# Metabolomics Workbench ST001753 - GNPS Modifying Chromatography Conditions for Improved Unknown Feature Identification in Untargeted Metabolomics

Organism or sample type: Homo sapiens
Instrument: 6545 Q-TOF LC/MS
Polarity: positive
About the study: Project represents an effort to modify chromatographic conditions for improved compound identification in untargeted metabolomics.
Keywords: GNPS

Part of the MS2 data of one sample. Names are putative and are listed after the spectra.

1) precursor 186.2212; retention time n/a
# above 30% of base peak
57.070 [C4H9+], 130.158 [C8H20N+ (loss of C4H8)], 186.221 [C12H28N+ precursor]
# 10-30%
41.039 [C3H5+], 74.097 [C4H12N+]
# below 10%
67.935, 72.082, 86.096 [C5H12N+], 88.111, 104.070, 125.870, 128.141, 131.161
2) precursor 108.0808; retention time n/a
# above 30% of base peak
108.081 [C7H10N+ precursor]
# 10-30%
65.039 [C5H5+ (loss of C2H5N)], 67.054 [C5H7+ (loss of C2H3N)], 92.050 [C6H6N+ (loss of CH4)]
# below 10%
41.039 [C3H5+ (loss of C4H5N)], 42.035 [C2H4N+ (loss of C5H6)], 53.038, 66.932, 78.034, 80.050 [C5H6N+ (loss of C2H4)], 81.068, 90.030, 91.052, 93.056
3) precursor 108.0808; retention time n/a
# above 30% of base peak
108.081 [C7H10N+ precursor]
# 10-30%
41.039 [C3H5+ (loss of C4H5N)], 67.055 [C5H7+ (loss of C2H3N)]
# below 10%
65.040, 78.033, 80.049 [C5H6N+ (loss of C2H4)], 92.049 [C6H6N+ (loss of CH4)], 93.058
4) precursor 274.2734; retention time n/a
# above 30% of base peak
274.273 [C16H36NO2+ precursor]
# 10-30%
57.070 [C4H9+], 88.076 [C4H10NO+]
# below 10%
70.064, 85.946, 86.945, 100.111 [C6H14N+], 102.065, 106.085 [C4H12NO2+], 165.872, 169.868, 197.175, 256.194, 256.257
5) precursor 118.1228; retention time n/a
# above 30% of base peak
44.050 [C2H6N+ (loss of C4H10O)], 45.034 [C2H5O+ (loss of C4H11N)], 72.081 [C4H10N+ (loss of C2H6O)], 100.112 [C6H14N+ (loss of H2O)]
# 10-30%
58.065 [C3H8N+ (loss of C3H8O)], 74.097 [C4H12N+ (loss of C2H4O)], 118.122 [C6H16NO+ precursor]
# below 10%
46.066 [C2H8N+ (loss of C4H8O)], 59.073, 70.065 [C4H8N+ (loss of C2H8O)], 90.090
6) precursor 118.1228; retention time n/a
# above 30% of base peak
44.050 [C2H6N+ (loss of C4H10O)], 45.034 [C2H5O+ (loss of C4H11N)], 72.081 [C4H10N+ (loss of C2H6O)], 100.112 [C6H14N+ (loss of H2O)]
# 10-30%
58.065 [C3H8N+ (loss of C3H8O)], 74.097 [C4H12N+ (loss of C2H4O)], 118.123 [C6H16NO+ precursor]
# below 10%
46.065 [C2H8N+ (loss of C4H8O)], 59.074, 70.066 [C4H8N+ (loss of C2H8O)]
7) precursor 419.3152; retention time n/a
# above 30% of base peak
57.070 [C4H9+], 71.085 [C5H11+], 85.101 [C6H13+], 149.023 [C8H5O3+]
# 10-30%
43.054 [C3H7+], 60.055, 211.867
# below 10%
87.974, 91.978, 127.144, 163.064, 220.934, 283.127, 368.797
8) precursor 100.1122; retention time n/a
# above 30% of base peak
44.050 [C2H6N+ (loss of C4H8)], 58.029, 72.081 [C4H10N+ (loss of C2H4)]
# 10-30%
55.055 [C4H7+ (loss of C2H7N)], 72.937, 100.113 [C6H14N+ precursor]
# below 10%
41.039 [C3H5+ (loss of C3H9N)], 55.935, 69.033, 70.065 [C4H8N+ (loss of C2H6)], 71.929, 83.086 [C6H11+ (loss of NH3)]
9) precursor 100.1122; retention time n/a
# above 30% of base peak
44.050 [C2H6N+ (loss of C4H8)], 55.054 [C4H7+ (loss of C2H7N)], 58.030, 100.113 [C6H14N+ precursor]
# 10-30%
72.081 [C4H10N+ (loss of C2H4)]
# below 10%
43.054 [C3H7+ (loss of C3H7N)], 55.934, 71.929, 72.069, 72.937, 82.066
10) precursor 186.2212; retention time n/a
# above 30% of base peak
186.221 [C12H28N+ precursor]
# 10-30%
41.039 [C3H5+], 57.070 [C4H9+], 74.096 [C4H12N+], 130.158 [C8H20N+ (loss of C4H8)]
# below 10%
56.964, 72.080, 97.946, 128.141
11) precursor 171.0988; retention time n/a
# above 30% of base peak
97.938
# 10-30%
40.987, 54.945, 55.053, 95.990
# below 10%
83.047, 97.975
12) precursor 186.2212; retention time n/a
# above 30% of base peak
57.070 [C4H9+], 130.159 [C8H20N+ (loss of C4H8)], 186.221 [C12H28N+ precursor]
# 10-30%
74.096 [C4H12N+]
# below 10%
41.039 [C3H5+], 86.098, 128.141
13) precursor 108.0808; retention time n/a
# above 30% of base peak
108.081 [C7H10N+ precursor]
# 10-30%
41.039 [C3H5+ (loss of C4H5N)], 67.055 [C5H7+ (loss of C2H3N)]
# below 10%
42.034 [C2H4N+ (loss of C5H6)], 54.034, 64.956, 65.039 [C5H5+ (loss of C2H5N)], 79.054 [C6H7+ (loss of CH3N)], 80.050 [C5H6N+ (loss of C2H4)], 81.054, 92.049 [C6H6N+ (loss of CH4)], 93.043, 93.055, 106.063
14) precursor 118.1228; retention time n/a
# above 30% of base peak
44.050 [C2H6N+ (loss of C4H10O)], 45.034 [C2H5O+ (loss of C4H11N)], 72.081 [C4H10N+ (loss of C2H6O)], 100.112 [C6H14N+ (loss of H2O)]
# 10-30%
58.065 [C3H8N+ (loss of C3H8O)], 59.074, 74.097 [C4H12N+ (loss of C2H4O)], 118.122 [C6H16NO+ precursor]
# below 10%
46.065 [C2H8N+ (loss of C4H8O)], 70.065 [C4H8N+ (loss of C2H8O)]
15) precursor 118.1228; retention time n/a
# above 30% of base peak
44.050 [C2H6N+ (loss of C4H10O)], 45.034 [C2H5O+ (loss of C4H11N)], 72.081 [C4H10N+ (loss of C2H6O)], 100.112 [C6H14N+ (loss of H2O)]
# 10-30%
58.066 [C3H8N+ (loss of C3H8O)], 59.073, 74.096 [C4H12N+ (loss of C2H4O)], 118.122 [C6H16NO+ precursor]
# below 10%
46.065 [C2H8N+ (loss of C4H8O)], 70.065 [C4H8N+ (loss of C2H8O)]
16) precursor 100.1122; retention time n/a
# above 30% of base peak
44.050 [C2H6N+ (loss of C4H8)], 58.029, 72.081 [C4H10N+ (loss of C2H4)]
# 10-30%
41.039 [C3H5+ (loss of C3H9N)], 55.054 [C4H7+ (loss of C2H7N)], 70.064 [C4H8N+ (loss of C2H6)], 100.111 [C6H14N+ precursor]
# below 10%
53.038 [C4H5+ (loss of C2H9N)], 56.049 [C3H6N+ (loss of C3H8)], 67.041, 69.033, 71.929, 72.937, 83.087
17) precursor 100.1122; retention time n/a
# above 30% of base peak
44.050 [C2H6N+ (loss of C4H8)], 55.055 [C4H7+ (loss of C2H7N)], 58.029, 72.081 [C4H10N+ (loss of C2H4)], 100.112 [C6H14N+ precursor]
# 10-30%
55.935, 69.033, 71.930, 72.937, 83.085 [C6H11+ (loss of NH3)]
# below 10%
53.038 [C4H5+ (loss of C2H9N)], 74.096 [C4H12N+ (loss of C2H2)], 82.063, 98.059
18) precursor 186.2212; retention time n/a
# above 30% of base peak
130.159 [C8H20N+ from *N(CCCC)CCCC], 186.221 [C12H28N+ precursor]
# 10-30%
41.039, 57.070 [C4H9+ from *CCCC], 74.097 [C4H12N+]
# below 10%
86.096 [C5H12N+], 128.142 [C8H18N+ from *N(CCCC)CCCC]
19) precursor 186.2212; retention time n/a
# above 30% of base peak
130.159 [C8H20N+ from *N(CCCC)CCCC], 186.221 [C12H28N+ precursor]
# 10-30%
41.039, 57.070 [C4H9+ from *CCCC], 74.096 [C4H12N+]
# below 10%
72.081 [C4H10N+], 86.096 [C5H12N+], 98.058, 128.144 [C8H18N+ from *N(CCCC)CCCC]
20) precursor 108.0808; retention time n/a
# above 30% of base peak
108.081 [C7H10N+ precursor]
# 10-30%
41.039 [C3H5+ (loss of C4H5N)], 67.055 [C5H7+ (loss of C2H3N)]
# below 10%
42.035, 53.038 [C4H5+ (loss of C3H5N)], 56.049 [C3H6N+ (loss of C4H4)], 65.038 [C5H5+ (loss of C2H5N)], 78.032, 81.058, 92.048, 93.057 [C6H7N+•]

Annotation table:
1 (186.2212): Ion formula C12H28N+; adduct and structure open. Likely class: Organonitrogen compounds. Estimated probability 1.00.
2 (108.0808): C7H9N, [M+H]+: 2,6-Dimethylpyridine or an isomer (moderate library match). Cc1cccc(C)n1
3 (108.0808): Level 2: 2,6-Dimethylpyridine | C7H9N | [M+H]+ | Cc1cccc(C)n1. Compound class: Pyridines and derivatives.
4 (274.2734): Likely formula C16H35NO2 ([M+H]+, ion C16H36NO2+). Estimated probability 0.93.
Chance of each structure: 0.39 Lauryldiethanolamine, CCCCCCCCCCCCN(CCO)CCO as [M+H]+; 0.06 Palmitic acid, CCCCCCCCCCCCCCCC(=O)O as [M+NH4]+; 0.55 something else
5 (118.1228): Putatively N,N-Diethylethanolamine (C6H15NO, [M+H]+): CCN(CC)CCO. Compound class: Organic nitrogen compounds / Organonitrogen compounds.
6 (118.1228): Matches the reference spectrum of N,N-Diethylethanolamine. Formula C6H15NO, ion [M+H]+, structure CCN(CC)CCO.
7 (419.3152): [M+H]+, C26H42O4, CC(CCOC(=O)c1ccccc1C(=O)OCCC(C)CC(C)(C)C)CC(C)(C)C, Bis(3,5,5-trimethylhexyl) phthalate [level 2] Ambiguous: Maxacalcitol (C=C1C(=CC=C2CCCC3(C)C2CCC3C(C)OCCC(C)(C)O)CC(O)CC1O) fits too.
8 (100.1122): Likely formula C6H13N ([M+H]+, ion C6H14N+).
Chance of each structure for C6H13N [M+H]+: 0.13 CC1CCCCN1; 0.06 Cyclohexylamine, NC1CCCCC1; 0.03 2,5-dimethylpyrrolidine, CC1CCC(C)N1; 0.78 something else
9 (100.1122): Likely formula C6H13N ([M+H]+, ion C6H14N+). Estimated probability 0.96.
Chance of each structure for C6H13N [M+H]+: 0.13 CC1CCCCN1; 0.06 Cyclohexylamine, NC1CCCCC1; 0.03 2,5-dimethylpyrrolidine, CC1CCC(C)N1; 0.78 something else
10 (186.2212): Ion formula C12H28N+; adduct and structure open. Likely class: Organonitrogen compounds.
11 (171.0988): Unknown.
12 (186.2212): Ion formula C12H28N+; adduct and structure open. Likely class: Organonitrogen compounds.
13 (108.0808): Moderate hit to 2,6-Dimethylpyridine, Cc1cccc(C)n1; C7H9N as [M+H]+. The formula is firmer than the structure.
14 (118.1228): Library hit: N,N-Diethylethanolamine; C6H15NO; [M+H]+; C(CO)N(CC)CC. Class: Organic nitrogen compounds / Organonitrogen compounds.
15 (118.1228): [M+H]+ of N,N-Diethylethanolamine (C6H15NO); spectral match. CCN(CC)CCO. Belongs to Organic nitrogen compounds > Organonitrogen compounds.
16 (100.1122): Likely formula C6H13N ([M+H]+, ion C6H14N+). Estimated probability 0.97.
Chance of each structure for C6H13N [M+H]+: 0.13 CC1CCCCN1; 0.06 Cyclohexylamine, NC1CCCCC1; 0.03 2,5-dimethylpyrrolidine, CC1CCC(C)N1; 0.78 something else
17 (100.1122): Likely formula C6H13N ([M+H]+, ion C6H14N+).
Chance of each structure for C6H13N [M+H]+: 0.13 CC1CCCCN1; 0.06 Cyclohexylamine, NC1CCCCC1; 0.03 2,5-dimethylpyrrolidine, CC1CCC(C)N1; 0.78 something else
18 (186.2212): Neutral formula C12H27N ([M+H]+); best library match Tributylamine, SMILES CCCCN(CCCC)CCCC.
19 (186.2212): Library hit: Tributylamine; C12H27N; [M+H]+; CCCCN(CCCC)CCCC.
20 (108.0808): Ion formula C7H10N+; adduct and structure open. Likely class: Pyridines and derivatives.
